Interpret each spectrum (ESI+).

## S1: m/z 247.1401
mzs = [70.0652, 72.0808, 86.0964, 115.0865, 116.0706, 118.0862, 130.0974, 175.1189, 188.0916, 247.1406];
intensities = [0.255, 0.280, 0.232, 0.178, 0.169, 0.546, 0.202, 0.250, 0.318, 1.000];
Ion C9H19N4O4+, likely [M+H]+ of C9H18N4O4; structure open. Estimated probability 0.91. Retention time: 0.4 min.
Peaks: 247.1406 = C9H19N4O4+ (precursor); 188.0916 = C8H14NO4+ loss of CH5N3; 175.1189 = C6H15N4O2+ loss of C3H4O2; 130.0974 = C5H12N3O+; 118.0862 = C5H12NO2+; 116.0706 = C5H10NO2+; 115.0865 = C5H11N2O+; 86.0964 = C5H12N+; 72.0808 = C4H10N+; 70.0652 = C4H8N+
Ranked candidates for C9H18N4O4 [M+H]+: 13% CC(O)C(=O)NC(CCCNC(=N)N)C(=O)O (in silico); 87% none of these

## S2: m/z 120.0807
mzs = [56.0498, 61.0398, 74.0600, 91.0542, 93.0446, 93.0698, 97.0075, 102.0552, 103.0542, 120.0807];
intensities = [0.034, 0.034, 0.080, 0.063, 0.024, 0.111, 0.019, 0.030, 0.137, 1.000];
The ion is C8H10N+. Estimated probability 1.00. Retention time: 0.6 min.
Peaks: 120.0807 = C8H10N+ (precursor); 103.0542 = C8H7+ loss of NH3; 93.0698 = C7H9+ loss of HCN; 91.0542 = C7H7+ loss of CH3N; 56.0498 = C3H6N+ loss of C5H4

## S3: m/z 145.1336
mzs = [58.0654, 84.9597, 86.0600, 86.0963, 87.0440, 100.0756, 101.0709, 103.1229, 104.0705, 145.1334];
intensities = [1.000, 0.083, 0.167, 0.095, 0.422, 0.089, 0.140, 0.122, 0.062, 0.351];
The ion is C7H17N2O+. Estimated probability 0.98. Retention time: 0.3 min.
Peaks: 145.1334 = C7H17N2O+ (precursor); 103.1229 = C5H15N2+ loss of C2H2O; 101.0709 = C4H9N2O+ loss of C3H8; 100.0756 = C5H10NO+ loss of C2H7N; 86.0963 = C5H12N+ loss of C2H5NO; 86.0600 = C4H8NO+ loss of C3H9N; 58.0654 = C3H8N+ loss of C4H9NO

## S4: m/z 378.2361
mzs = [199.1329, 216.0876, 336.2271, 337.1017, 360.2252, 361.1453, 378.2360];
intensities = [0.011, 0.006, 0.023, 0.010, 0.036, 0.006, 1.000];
Ion C18H33N3NaO4+, likely [M+Na]+ of C18H33N3O4; structure open. Estimated probability 0.96. Retention time: 1.8 min.
Peaks: 378.2360 = C18H33N3NaO4+ (precursor); 360.2252 = C18H31N3NaO3+ loss of H2O; 336.2271 = C18H30N3O3+ loss of H3NaO; 199.1329 = C11H19O3+
Ranked candidates for C18H33N3O4 [M+Na]+: 5% CC(=O)N1CCC(NC2COC(CNC(=O)CC(C)(C)C)C2O)CC1; 4% CCC(=O)NC1CCC(CC(=O)NCCN2CCCCC2)OC1CO; 4% CCC(CC)C(=O)NC1COC(CN2CCCN(C(C)=O)CC2)C1O; 87% none of these

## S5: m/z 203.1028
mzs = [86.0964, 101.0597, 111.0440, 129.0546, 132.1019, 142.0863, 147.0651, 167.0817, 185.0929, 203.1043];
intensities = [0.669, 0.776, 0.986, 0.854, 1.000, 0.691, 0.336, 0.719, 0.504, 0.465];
The ion is C8H15N2O4+. Estimated probability 0.97. Retention time: 0.5 min.
Peaks: 203.1043 = C8H15N2O4+ (precursor); 167.0817 = C8H11N2O2+ loss of 2 H2O; 147.0651 = C6H11O4+ loss of C2H4N2; 142.0863 = C7H12NO2+ loss of CH3NO2; 132.1019 = C6H14NO2+ loss of C2HNO2; 129.0546 = C6H9O3+ loss of C2H6N2O; 111.0440 = C6H7O2+ loss of C2H8N2O2; 101.0597 = C5H9O2+; 86.0964 = C5H12N+

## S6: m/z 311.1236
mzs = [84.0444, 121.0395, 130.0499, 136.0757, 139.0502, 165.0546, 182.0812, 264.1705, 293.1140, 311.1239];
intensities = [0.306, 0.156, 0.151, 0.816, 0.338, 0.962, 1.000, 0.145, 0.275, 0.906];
Formula C14H18N2O6, ion [M+H]+. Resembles Glutamyltyrosine (NC(CCC(O)=NC(Cc1ccc(O)cc1)C(=O)O)C(=O)O) but not peak for peak; possibly an isomer. Retention time: 0.6 min.
Peaks: 311.1239 = C14H19N2O6+ (precursor); 182.0812 = C9H12NO3+; 165.0546 = C9H9O3+; 136.0757 = C8H10NO+; 130.0499 = C5H8NO3+; 84.0444 = C4H6NO+

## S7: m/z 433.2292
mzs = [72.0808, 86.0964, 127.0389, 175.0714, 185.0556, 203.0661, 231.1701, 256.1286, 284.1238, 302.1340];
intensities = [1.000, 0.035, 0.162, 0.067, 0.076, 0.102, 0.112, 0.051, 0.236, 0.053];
Ion C18H33N4O8+, likely [M+H]+ of C18H32N4O8; structure open. Estimated probability 0.98. Retention time: 2.4 min.
Peaks: 302.1340 = C12H20N3O6+; 284.1238 = C12H18N3O5+; 256.1286 = C11H18N3O4+; 231.1701 = C11H23N2O3+; 203.0661 = C7H11N2O5+; 185.0556 = C7H9N2O4+; 175.0714 = C6H11N2O4+; 127.0389 = C6H7O3+; 72.0808 = C4H10N+
Ranked candidates for C18H32N4O8 [M+H]+: 9% CC(C)CC(NC(=O)C(NC(=O)C(CO)NC(=O)C(N)CC(=O)O)C(C)C)C(=O)O (in silico); 4% CC(C)CC(NC(=O)C(NC(=O)C(CC(=O)O)NC(=O)C(N)CO)C(C)C)C(=O)O (in silico); 87% none of these

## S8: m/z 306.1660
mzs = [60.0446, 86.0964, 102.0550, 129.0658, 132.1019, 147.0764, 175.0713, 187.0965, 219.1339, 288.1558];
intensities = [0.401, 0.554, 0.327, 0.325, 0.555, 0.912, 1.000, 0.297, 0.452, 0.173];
Ion C12H24N3O6+, likely [M+H]+ of C12H23N3O6; structure open. Estimated probability 0.99. Retention time: 0.7 min.
Peaks: 288.1558 = C12H22N3O5+ loss of H2O; 219.1339 = C9H19N2O4+ loss of C3H5NO2; 187.0965 = C9H15O4+; 175.0713 = C6H11N2O4+; 147.0764 = C5H11N2O3+; 132.1019 = C6H14NO2+; 129.0658 = C5H9N2O2+; 102.0550 = C4H8NO2+; 86.0964 = C5H12N+; 60.0446 = C2H6NO+
Ranked candidates for C12H23N3O6 [M+H]+: 49% Ser-Ser-Leu, CC(C)CC(NC(=O)C(CO)NC(=O)C(N)CO)C(=O)O; 10% Ser-Ser-Ile, CCC(C)C(NC(=O)C(CO)NC(=O)C(N)CO)C(=O)O; 41% none of these

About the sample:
Source given for the study: built environment
MS platform: Q Exactive
Extract: 50% ethanol
Material: cloth surface swab
Surface location: couch_Rarmrest
Method: C18 positive ESI Q Exactive Plus
Setting: office building
Dataset: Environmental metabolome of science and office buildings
